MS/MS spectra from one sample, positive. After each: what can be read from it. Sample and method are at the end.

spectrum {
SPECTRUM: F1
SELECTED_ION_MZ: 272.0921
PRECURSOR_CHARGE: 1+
1) 84.960,"9"
2) 148.076,"8" = C9H10NO+ loss of C6H4O3
3) 160.113,"9"
4) 172.076,"13" = C11H10NO+ loss of C4H4O3
5) 172.112,"21" = C12H14N+ loss of C3O4
6) 176.108,"10"
7) 188.107,"29" = C12H14NO+ loss of C3O3
8) 200.107,"73" = C13H14NO+ loss of C2O3
9) 204.101,"9"
10) 216.103,"13" = C13H14NO2+ loss of C2O2
11) 220.021,"23"
12) 228.103,"63" = C14H14NO2+ loss of CO2
13) 244.097,"29"
14) 272.092,"100" = C15H14NO4+ (precursor)
}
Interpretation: Ion formula C15H14NO4+; adduct and structure open. It comes off at 8.6 min.

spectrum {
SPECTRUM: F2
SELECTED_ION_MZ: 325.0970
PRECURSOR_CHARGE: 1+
1) 68.050,"6" = C4H6N+
2) 92.050,"19" = C6H6N+
3) 108.045,"62" = C6H6NO+
4) 142.061,"43" = C5H8N3O2+ loss of C8H9NO2S
5) 156.012,"100" = C6H6NO2S+ loss of C7H11N3O2
6) 169.084,"5"
7) 170.093,"62" = C7H12N3O2+ loss of C6H5NO2S
8) 231.089,"11" = C11H11N4O2+ loss of C2H6O2S
9) 232.039,"8" = C7H10N3O4S+ loss of C6H7N
10) 232.084,"4"
11) 259.120,"9" = C13H15N4O2+ loss of H2O2S
12) 283.710,"4"
13) 297.065,"16"
14) 325.097,"72" = C13H17N4O4S+ (precursor)
}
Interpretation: C13H17N4O4S+; most likely C13H16N4O4S as [M+H]+. No structure assigned. Likely class: Benzene and substituted derivatives. It comes off at 8.7 min.
Possible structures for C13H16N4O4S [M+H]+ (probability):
  CCOc1nc(NS(=O)(=O)c2ccc(N)cc2)cc(OC)n1 (in silico), p=9%
  CCOc1cc(NS(=O)(=O)c2ccc(N)cc2)nc(OC)n1 (in silico), p=5%
  CCOc1cc(OC)nc(NS(=O)(=O)c2ccc(N)cc2)n1 (in silico), p=3%
  not listed, p=83%

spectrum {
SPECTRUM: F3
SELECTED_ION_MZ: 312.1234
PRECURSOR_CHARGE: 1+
1) 50.999,"5"
2) 74.097,"8"
3) 156.078,"7"
4) 210.092,"7" = C14H12NO+ loss of C4H6O3
5) 212.070,"13"
6) 224.220,"7"
7) 240.103,"30" = C15H14NO2+ loss of C3H4O2
8) 266.082,"41" = C16H12NO3+ loss of C2H6O
9) 284.092,"64" = C16H14NO4+ loss of C2H4
10) 299.368,"6"
11) 306.858,"6"
12) 312.123,"100" = C18H18NO4+ (precursor)
}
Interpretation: Ion formula C18H18NO4+; adduct and structure open. It comes off at 8.8 min.

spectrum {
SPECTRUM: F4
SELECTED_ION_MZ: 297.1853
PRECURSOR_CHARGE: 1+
1) 81.071,"10" = C6H9+
2) 93.071,"12" = C7H9+
3) 95.086,"11" = C7H11+
4) 107.085,"8" = C8H11+ loss of C12H14O2
5) 131.086,"9" = C10H11+ loss of C10H14O2
6) 145.102,"86" = C11H13+ loss of C9H12O2
7) 181.103,"9" = C14H13+ loss of C6H12O2
8) 195.117,"29" = C15H15+ loss of C5H10O2
9) 209.132,"19"
10) 236.156,"25" = C18H20+•
11) 251.179,"35"
12) 282.161,"29"
13) 283.031,"14"
14) 297.185,"100" = C20H25O2+ (precursor)
}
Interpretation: Ion formula C20H25O2+; adduct and structure open. Likely class: Prenol lipids. It comes off at 9.1 min.

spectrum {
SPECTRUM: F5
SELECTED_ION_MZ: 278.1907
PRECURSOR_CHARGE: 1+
1) 84.081,"22" = C5H10N+ loss of C15H14
2) 91.055,"65" = C7H7+ loss of C13H17N
3) 105.070,"53" = C8H9+ loss of C12H15N
4) 117.070,"45" = C9H9+ loss of C11H15N
5) 129.070,"6" = C10H9+ loss of C10H15N
6) 155.086,"10" = C12H11+ loss of C8H13N
7) 178.077,"6"
8) 179.085,"9" = C14H11+ loss of C6H13N
9) 191.086,"28" = C15H11+ loss of C5H13N
10) 205.102,"17" = C16H13+ loss of C4H11N
11) 218.109,"19" = C17H14+•
12) 220.120,"11"
13) 233.133,"71" = C18H17+ loss of C2H7N
14) 278.191,"100" = C20H24N+ (precursor)
}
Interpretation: Ion formula C20H24N+; adduct and structure open. Likely class: Dibenzocycloheptenes. It comes off at 9.3 min.

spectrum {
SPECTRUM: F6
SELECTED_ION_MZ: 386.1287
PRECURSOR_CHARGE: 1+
1) 74.097,"19" = C4H12N+
2) 115.930,"5"
3) 199.916,"6"
4) 224.210,"8"
5) 229.109,"100" = C12H13N4O+ loss of C6H7NO2S
6) 230.115,"45"
7) 231.124,"49" = C12H15N4O+ loss of C6H5NO2S
8) 268.019,"6"
9) 320.150,"7"
10) 340.996,"6"
11) 386.128,"93" = C18H20N5O3S+ (precursor)
}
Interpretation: C18H20N5O3S+; most likely C18H19N5O3S as [M+H]+. No structure assigned. It comes off at 9.4 min.
Possible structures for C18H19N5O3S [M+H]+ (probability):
  Nc1ccc(S(=O)(=O)Nc2nc3ccccc3nc2N2CCOCC2)cc1, p=11%
  not listed, p=89%

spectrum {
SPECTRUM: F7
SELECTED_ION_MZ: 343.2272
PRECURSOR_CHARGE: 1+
1) 73.065,"16" = C4H9O+
2) 95.086,"18" = C7H11+
3) 143.086,"13" = C11H11+
4) 157.101,"12" = C12H13+ loss of C10H18O3
5) 169.101,"100" = C13H13+ loss of C9H18O3
6) 177.127,"30"
7) 183.117,"18" = C14H15+ loss of C8H16O3
8) 223.149,"19" = C17H19+ loss of C5H12O3
9) 225.164,"66"
10) 240.233,"12"
11) 241.158,"23"
12) 279.210,"16"
13) 297.222,"86" = C21H29O+ loss of CH2O2
14) 325.217,"13" = C22H29O2+ loss of H2O
}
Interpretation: Ion formula C22H31O3+; adduct and structure open. It comes off at 9.4 min.

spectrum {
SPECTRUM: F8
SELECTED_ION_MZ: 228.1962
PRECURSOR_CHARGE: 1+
1) 55.055,"23" = C4H7+ loss of C9H19NO2
2) 67.055,"35" = C5H7+ loss of C8H19NO2
3) 69.071,"20" = C5H9+ loss of C8H17NO2
4) 81.071,"48" = C6H9+ loss of C7H17NO2
5) 83.086,"38" = C6H11+ loss of C7H15NO2
6) 85.066,"8" = C5H9O+ loss of C8H17NO
7) 93.070,"9" = C7H9+ loss of C6H17NO2
8) 95.086,"100" = C7H11+ loss of C6H15NO2
9) 97.102,"22" = C7H13+ loss of C6H13NO2
10) 109.102,"57" = C8H13+ loss of C5H13NO2
11) 119.086,"12" = C9H11+ loss of C4H15NO2
12) 133.101,"10" = C10H13+ loss of C3H13NO2
13) 175.148,"30" = C13H19+ loss of 2 H2O + NH3
14) 193.159,"13" = C13H21O+ loss of H2O + NH3
}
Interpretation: Ion formula C13H26NO2+; adduct and structure open. Likely class: Fatty Acyls. It comes off at 9.5 min.

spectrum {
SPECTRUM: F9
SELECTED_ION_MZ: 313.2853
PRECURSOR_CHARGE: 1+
1) 57.071,"10" = C4H9+
2) 71.086,"6" = C5H11+
3) 74.097,"100" = C4H12N+
4) 169.101,"11"
5) 197.128,"7"
6) 213.986,"7"
7) 224.199,"12"
8) 225.167,"6"
9) 267.174,"8"
}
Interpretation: Ion formula C18H37N2O2+; adduct and structure open. It comes off at 9.8 min.

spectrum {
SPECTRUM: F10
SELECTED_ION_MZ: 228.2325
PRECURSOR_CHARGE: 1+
1) 57.071,"10" = C4H9+ loss of C10H21NO
2) 60.045,"12" = C2H6NO+ loss of C12H24
3) 67.055,"4" = C5H7+ loss of C9H23NO
4) 69.070,"5" = C5H9+ loss of C9H21NO
5) 71.086,"5" = C5H11+ loss of C9H19NO
6) 81.070,"7" = C6H9+ loss of C8H21NO
7) 83.086,"6" = C6H11+ loss of C8H19NO
8) 95.086,"11" = C7H11+ loss of C7H19NO
9) 97.102,"4" = C7H13+ loss of C7H17NO
10) 109.101,"6" = C8H13+ loss of C6H17NO
11) 113.964,"4"
12) 175.149,"6"
13) 224.197,"4"
14) 228.232,"100" = C14H30NO+ (precursor)
}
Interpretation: C14H30NO+; most likely C14H29NO as [M+H]+. No structure assigned. It comes off at 9.9 min.

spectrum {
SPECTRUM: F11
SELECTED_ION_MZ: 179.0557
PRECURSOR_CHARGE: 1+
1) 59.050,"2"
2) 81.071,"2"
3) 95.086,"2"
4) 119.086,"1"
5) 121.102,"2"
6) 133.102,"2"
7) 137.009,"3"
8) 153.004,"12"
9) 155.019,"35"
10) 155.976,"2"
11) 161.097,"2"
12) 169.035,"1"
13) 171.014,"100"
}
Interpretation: Unknown. It comes off at 10.1 min.

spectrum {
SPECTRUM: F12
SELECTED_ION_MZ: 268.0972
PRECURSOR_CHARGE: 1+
1) 67.022,"1"
2) 67.026,"1"
3) 184.112,"8" = C13H14N+ loss of C3O3
4) 196.111,"1"
5) 212.107,"21" = C14H14NO+ loss of C2O2
6) 240.102,"1"
7) 268.097,"100" = C16H14NO3+ (precursor)
}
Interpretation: Ion formula C16H14NO3+; adduct and structure open. It comes off at 10.1 min.
Possible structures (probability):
  Coumarin 343, O=C(O)c1cc2cc3c4c(c2oc1=O)CCCN4CCC3 as [M+H-H2O]+, p=30%
  Cc1cc(=O)oc2c1c(=O)n1c3c(cccc23)CCC1 as [M+H]+, p=4%
  not listed, p=66%

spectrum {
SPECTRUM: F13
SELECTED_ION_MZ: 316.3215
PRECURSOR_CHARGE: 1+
1) 57.071,"12" = C4H9+
2) 70.066,"9"
3) 71.086,"8" = C5H11+
4) 88.076,"24"
5) 106.087,"40"
6) 224.184,"5"
7) 237.134,"5"
8) 264.237,"5"
9) 316.322,"100" = C19H42NO2+ (precursor)
}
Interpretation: Ion formula C19H42NO2+; adduct and structure open. It comes off at 10.3 min.

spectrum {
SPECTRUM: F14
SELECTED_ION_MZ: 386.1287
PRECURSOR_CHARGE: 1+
1) 74.097,"5"
2) 106.066,"11" = C7H8N+
3) 108.045,"10" = C6H6NO+
4) 156.011,"12" = C6H6NO2S+
5) 157.048,"5"
6) 202.098,"5" = C11H12N3O+ loss of C7H8N2O2S
7) 215.093,"7" = C11H11N4O+ loss of C7H9NO2S
8) 229.109,"95" = C12H13N4O+ loss of C6H7NO2S
9) 230.117,"38" = C12H14N4O+•
10) 231.124,"44" = C12H15N4O+ loss of C6H5NO2S
11) 293.072,"9" = C12H13N4O3S+ loss of C6H7N
12) 311.080,"5"
13) 320.151,"7"
14) 386.129,"100" = C18H20N5O3S+ (precursor)
}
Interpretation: Level 3: related to the [M+H]+ ion of Sulfapyrazole, Cc1cc(NS(=O)(=O)c2ccc(N)cc2)n(-c2ccccc2)n1, with +C2H3NO (+57.0215 Da). Ion C18H20N5O3S+, neutral C18H19N5O3S. The formula is firmer than the structure. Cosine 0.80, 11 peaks. It comes off at 10.7 min.

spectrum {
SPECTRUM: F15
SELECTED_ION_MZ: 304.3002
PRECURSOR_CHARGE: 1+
1) 58.066,"41" = C3H8N+
2) 91.055,"100" = C7H7+
3) 212.238,"43" = C14H30N+ loss of C7H8
4) 255.810,"5"
5) 304.301,"100" = C21H38N+ (precursor)
}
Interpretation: [M]+ of C21H38N: Benzododecinium, CCCCCCCCCCCC[N+](C)(C)Cc1ccccc1, or an isomer much like it. It comes off at 10.7 min.
Possible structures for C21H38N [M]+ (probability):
  Benzododecinium, CCCCCCCCCCCC[N+](C)(C)Cc1ccccc1, p=97%
  not listed, p=3%

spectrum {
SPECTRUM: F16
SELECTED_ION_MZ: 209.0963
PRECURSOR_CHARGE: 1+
1) 57.071,"1"
2) 69.070,"1"
3) 81.070,"1"
4) 95.086,"2"
5) 141.070,"2"
6) 153.070,"4" = C12H9+ loss of C3H4O
7) 165.070,"13" = C13H9+ loss of C2H4O
8) 166.078,"63" = C13H10+•
9) 179.086,"4" = C14H11+ loss of CH2O
10) 181.101,"41" = C14H13+ loss of CO
11) 185.928,"3"
12) 194.073,"4"
13) 203.939,"11"
14) 209.096,"100" = C15H13O+ (precursor)
}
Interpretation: Ion formula C15H13O+; adduct and structure open. It comes off at 10.9 min.

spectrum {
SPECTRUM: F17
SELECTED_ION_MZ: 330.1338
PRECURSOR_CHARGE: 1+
1) 88.076,"2"
2) 106.087,"2"
3) 112.995,"2"
4) 216.103,"1"
5) 228.103,"2"
6) 257.105,"5"
7) 284.092,"100" = C16H14NO4+ loss of C2H6O
8) 302.103,"41" = C16H16NO5+ loss of C2H4
9) 330.134,"2" = C18H20NO5+ (precursor)
}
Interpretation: C18H20NO5+; most likely C18H19NO5 as [M+H]+. No structure assigned. It comes off at 11.0 min.

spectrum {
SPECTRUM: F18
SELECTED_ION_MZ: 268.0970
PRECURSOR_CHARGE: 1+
1) 67.022,"1"
2) 67.027,"1"
3) 184.112,"7" = C13H14N+ loss of C3O3
4) 212.107,"22" = C14H14NO+ loss of C2O2
5) 240.102,"1" = C15H14NO2+ loss of CO
6) 268.097,"100" = C16H14NO3+ (precursor)
}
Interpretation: Ion formula C16H14NO3+; adduct and structure open. It comes off at 11.0 min.
Possible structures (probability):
  Coumarin 343, O=C(O)c1cc2cc3c4c(c2oc1=O)CCCN4CCC3 as [M+H-H2O]+, p=30%
  Cc1cc(=O)oc2c1c(=O)n1c3c(cccc23)CCC1 as [M+H]+, p=4%
  not listed, p=66%

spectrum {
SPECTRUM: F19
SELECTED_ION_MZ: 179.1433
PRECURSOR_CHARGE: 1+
1) 57.071,"7" = C4H9+ loss of C8H10O
2) 59.050,"8" = C3H7O+ loss of C9H12
3) 81.071,"11" = C6H9+ loss of C6H10O
4) 95.086,"52" = C7H11+ loss of C5H8O
5) 107.086,"12" = C8H11+ loss of C4H8O
6) 109.101,"7" = C8H13+ loss of C4H6O
7) 119.086,"7" = C9H11+ loss of C3H8O
8) 121.101,"23" = C9H13+ loss of C3H6O
9) 123.081,"11" = C8H11O+ loss of C4H8
10) 135.117,"15" = C10H15+ loss of C2H4O
11) 137.096,"100" = C9H13O+ loss of C3H6
12) 137.133,"74" = C10H17+ loss of C2H2O
13) 161.132,"7" = C12H17+ loss of H2O
14) 179.143,"96" = C12H19O+ (precursor)
}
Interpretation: C12H19O+; most likely C12H18O as [M+H]+. No structure assigned. It comes off at 11.1 min.

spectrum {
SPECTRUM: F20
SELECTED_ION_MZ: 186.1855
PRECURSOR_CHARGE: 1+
1) 55.935,"2"
2) 57.070,"3" = C4H9+ loss of C7H15NO
3) 62.997,"2"
4) 71.086,"21" = C5H11+ loss of C6H13NO
5) 72.938,"6"
6) 90.948,"4"
7) 113.964,"4"
8) 116.107,"70" = C6H14NO+ loss of C5H10
9) 131.975,"4"
10) 133.963,"2"
11) 153.034,"2"
12) 186.186,"100" = C11H24NO+ (precursor)
}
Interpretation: C11H24NO+; most likely C11H23NO as [M+H]+. No structure assigned. It comes off at 11.1 min.
Possible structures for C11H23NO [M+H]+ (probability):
  3-methyl-N-(2-methylbutyl)pentanamide, CCC(C)CNC(=O)CC(C)CC, p=11%
  CCC(C)CNC(=O)C(C)C(C)C (in silico), p=8%
  CCCCCNC(=O)CC(C)CC (in silico), p=3%
  not listed, p=78%

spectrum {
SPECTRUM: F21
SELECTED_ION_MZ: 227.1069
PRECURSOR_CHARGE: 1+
1) 55.055,"3"
2) 83.086,"2"
3) 91.055,"4" = C7H7+ loss of C8H8O2
4) 100.113,"13"
5) 141.070,"3"
6) 142.078,"3"
7) 155.085,"9" = C12H11+ loss of C3H4O2
8) 166.079,"2"
9) 167.085,"6" = C13H11+ loss of C2H4O2
10) 168.094,"45" = C13H12+•
11) 181.101,"6" = C14H13+ loss of CH2O2
12) 183.117,"100" = C14H15+ loss of CO2
13) 209.096,"6" = C15H13O+ loss of H2O
14) 227.106,"5" = C15H15O2+ (precursor)
}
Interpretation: Ion formula C15H15O2+; adduct and structure open. It comes off at 11.2 min.

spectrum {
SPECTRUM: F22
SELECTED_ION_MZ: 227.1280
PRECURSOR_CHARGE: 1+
1) 53.039,"2"
2) 55.055,"100" = C4H7+ loss of C8H12O4
3) 59.050,"3"
4) 67.055,"1"
5) 69.034,"69" = C4H5O+ loss of C8H14O3
6) 83.086,"2"
7) 86.097,"1"
8) 87.045,"46" = C4H7O2+ loss of C8H12O2
9) 100.113,"14"
10) 141.091,"97" = C8H13O2+ loss of C4H6O2
11) 168.093,"9"
12) 183.117,"20"
13) 209.165,"2"
14) 220.932,"3"
}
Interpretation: C12H19O4+; most likely C12H18O4 as [M+H]+. No structure assigned. It comes off at 11.2 min.
Possible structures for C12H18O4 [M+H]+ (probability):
  1,3-Butyleneglycol dimethacrylate, C=C(C)C(=O)OCCC(C)OC(=O)C(=C)C, p=49%
  Butane-1,4-diyl bis(2-methylprop-2-enoate), C=C(C)C(=O)OCCCCOC(=O)C(=C)C, p=21%
  4-[(E)-but-2-enoyl]oxybutyl (E)-but-2-enoate, CC=CC(=O)OCCCCOC(=O)C=CC, p=6%
  [3-[(E)-but-2-enoyl]oxy-2-methylpropyl] (E)-but-2-enoate, CC=CC(=O)OCC(C)COC(=O)C=CC, p=4%
  not listed, p=20%

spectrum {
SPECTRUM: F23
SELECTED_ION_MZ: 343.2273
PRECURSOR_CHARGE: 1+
1) 69.071,"22" = C5H9+
2) 81.071,"26" = C6H9+
3) 95.016,"32"
4) 95.086,"34" = C7H11+
5) 155.086,"18" = C12H11+ loss of C10H20O3
6) 169.101,"100" = C13H13+ loss of C9H18O3
7) 177.127,"38" = C12H17O+ loss of C10H14O2
8) 183.117,"23" = C14H15+ loss of C8H16O3
9) 223.148,"22" = C17H19+ loss of C5H12O3
10) 225.164,"82" = C17H21+ loss of C5H10O3
11) 241.159,"23" = C17H21O+ loss of C5H10O2
12) 279.211,"28" = C21H27+ loss of CH2O2 + H2O
13) 297.221,"94"
14) 325.215,"16"
}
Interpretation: Ion formula C22H31O3+; adduct and structure open. It comes off at 11.3 min.

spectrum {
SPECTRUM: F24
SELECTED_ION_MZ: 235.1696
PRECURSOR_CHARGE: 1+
1) 57.071,"9" = C4H9+ loss of C11H14O2
2) 67.055,"4" = C5H7+ loss of C10H16O2
3) 81.071,"5" = C6H9+ loss of C9H14O2
4) 95.086,"9" = C7H11+ loss of C8H12O2
5) 109.102,"7" = C8H13+ loss of C7H10O2
6) 119.086,"5" = C9H11+ loss of C6H12O2
7) 121.102,"15" = C9H13+ loss of C6H10O2
8) 133.102,"4" = C10H13+ loss of C5H10O2
9) 137.097,"6" = C9H13O+ loss of C6H10O
10) 179.107,"100" = C11H15O2+ loss of C4H8
11) 209.049,"5"
12) 211.940,"6"
13) 219.117,"8"
14) 235.169,"66" = C15H23O2+ (precursor)
}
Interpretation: Ion formula C15H23O2+; adduct and structure open. It comes off at 11.3 min.

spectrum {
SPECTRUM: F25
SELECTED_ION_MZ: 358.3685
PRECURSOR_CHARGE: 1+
1) 57.070,"5" = C4H9+
2) 70.066,"5" = C4H8N+
3) 74.097,"14" = C4H12N+
4) 88.076,"11" = C4H10NO+
5) 106.087,"10" = C4H12NO2+
6) 181.220,"3"
7) 219.753,"5"
8) 219.777,"5"
9) 289.875,"2"
10) 340.358,"6" = C22H46NO+ loss of H2O
11) 358.368,"100" = C22H48NO2+ (precursor)
}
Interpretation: Ion formula C22H48NO2+; adduct and structure open. It comes off at 11.3 min.
Possible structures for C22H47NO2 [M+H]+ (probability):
  Stearyldiethanolamine, CCCCCCCCCCCCCCCCCCN(CCO)CCO, p=11%
  not listed, p=89%

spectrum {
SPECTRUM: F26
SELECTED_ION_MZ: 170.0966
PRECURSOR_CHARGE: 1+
1) 55.935,"1"
2) 72.938,"1"
3) 88.969,"1"
4) 90.948,"2"
5) 92.050,"13" = C6H6N+ loss of C6H6
6) 93.058,"12" = C6H7N+•
7) 113.964,"1"
8) 128.951,"5"
9) 131.974,"1"
10) 146.961,"4"
11) 146.974,"2"
12) 153.070,"1" = C12H9+ loss of NH3
13) 164.985,"7"
14) 170.097,"100" = C12H12N+ (precursor)
}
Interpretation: Ion formula C12H12N+; adduct and structure open. It comes off at 11.3 min.

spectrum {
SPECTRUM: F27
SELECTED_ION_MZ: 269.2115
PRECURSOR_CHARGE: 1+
1) 57.071,"97" = C4H9+
2) 67.055,"32" = C5H7+
3) 69.071,"29" = C5H9+
4) 71.086,"79" = C5H11+ loss of C11H18O3
5) 81.071,"43" = C6H9+ loss of C10H20O3
6) 83.086,"24" = C6H11+ loss of C10H18O3
7) 85.102,"69" = C6H13+ loss of C10H16O3
8) 93.070,"19" = C7H9+ loss of C9H20O3
9) 95.086,"100" = C7H11+ loss of C9H18O3
10) 109.102,"32" = C8H13+ loss of C8H16O3
11) 121.102,"30" = C9H13+ loss of C7H16O3
12) 169.159,"58" = C11H21O+ loss of C5H8O2
13) 209.190,"74" = C14H25O+ loss of C2H4O2
14) 269.212,"65" = C16H29O3+ (precursor)
}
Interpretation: Ion formula C16H29O3+; adduct and structure open. It comes off at 11.4 min.

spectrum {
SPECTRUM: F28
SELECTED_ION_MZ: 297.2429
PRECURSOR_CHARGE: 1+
1) 57.071,"65" = C4H9+
2) 67.055,"54" = C5H7+
3) 69.071,"58" = C5H9+
4) 71.086,"92" = C5H11+
5) 79.055,"47" = C6H7+
6) 81.071,"97" = C6H9+
7) 85.102,"50" = C6H13+
8) 93.070,"56" = C7H9+
9) 95.086,"100" = C7H11+
10) 107.086,"43" = C8H11+ loss of C10H22O3
11) 121.102,"73" = C9H13+ loss of C9H20O3
12) 135.117,"47" = C10H15+ loss of C8H18O3
13) 155.144,"41" = C10H19O+ loss of C8H14O2
14) 283.031,"70"
}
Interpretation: Ion formula C18H33O3+; adduct and structure open. It comes off at 11.4 min.

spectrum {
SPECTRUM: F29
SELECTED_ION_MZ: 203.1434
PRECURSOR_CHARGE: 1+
1) 69.071,"54" = C5H9+ loss of C9H10O
2) 95.050,"32" = C6H7O+ loss of C8H12
3) 97.065,"18" = C6H9O+ loss of C8H10
4) 105.070,"25" = C8H9+ loss of C6H10O
5) 107.086,"19" = C8H11+ loss of C6H8O
6) 119.086,"35" = C9H11+ loss of C5H8O
7) 131.086,"18" = C10H11+ loss of C4H8O
8) 143.086,"25" = C11H11+ loss of C3H8O
9) 145.101,"29" = C11H13+ loss of C3H6O
10) 157.102,"45" = C12H13+ loss of C2H6O
11) 159.117,"39" = C12H15+ loss of C2H4O
12) 170.109,"18" = C13H14+•
13) 185.133,"31" = C14H17+ loss of H2O
14) 203.143,"100" = C14H19O+ (precursor)
}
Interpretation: Ion formula C14H19O+; adduct and structure open. It comes off at 11.4 min.

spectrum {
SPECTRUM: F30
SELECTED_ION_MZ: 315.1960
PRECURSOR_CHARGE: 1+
1) 131.086,"4" = C10H11+ loss of C10H16O3
2) 145.065,"4" = C10H9O+ loss of C10H18O2
3) 147.081,"5" = C10H11O+ loss of C10H16O2
4) 157.065,"3"
5) 171.081,"5" = C12H11O+ loss of C8H16O2
6) 187.112,"100" = C13H15O+ loss of C7H12O2
7) 199.112,"11" = C14H15O+ loss of C6H12O2
8) 209.133,"3" = C16H17+ loss of C4H10O3
9) 213.128,"7" = C15H17O+ loss of C5H10O2
10) 227.144,"6" = C16H19O+ loss of C4H8O2
11) 269.101,"14"
12) 269.190,"7" = C19H25O+ loss of CH2O2
13) 287.112,"3"
14) 315.196,"28" = C20H27O3+ (precursor)
}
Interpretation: Neutral formula C20H26O3 ([M+H]+); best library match 1,4a-dimethyl-9-oxo-7-propan-2-yl-3,4,10,10a-tetrahydro-2H-phenanthrene-1-carboxylic acid, SMILES CC(C)c1ccc2c(c1)C(=O)CC1C(C)(C(=O)O)CCCC21C. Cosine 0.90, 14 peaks. It comes off at 11.5 min.

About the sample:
Acquired on: Q Exactive HF
Study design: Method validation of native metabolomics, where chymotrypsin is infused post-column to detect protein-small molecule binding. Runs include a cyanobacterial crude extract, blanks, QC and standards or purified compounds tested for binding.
Method: native setup
Run type: pooled QC
Project: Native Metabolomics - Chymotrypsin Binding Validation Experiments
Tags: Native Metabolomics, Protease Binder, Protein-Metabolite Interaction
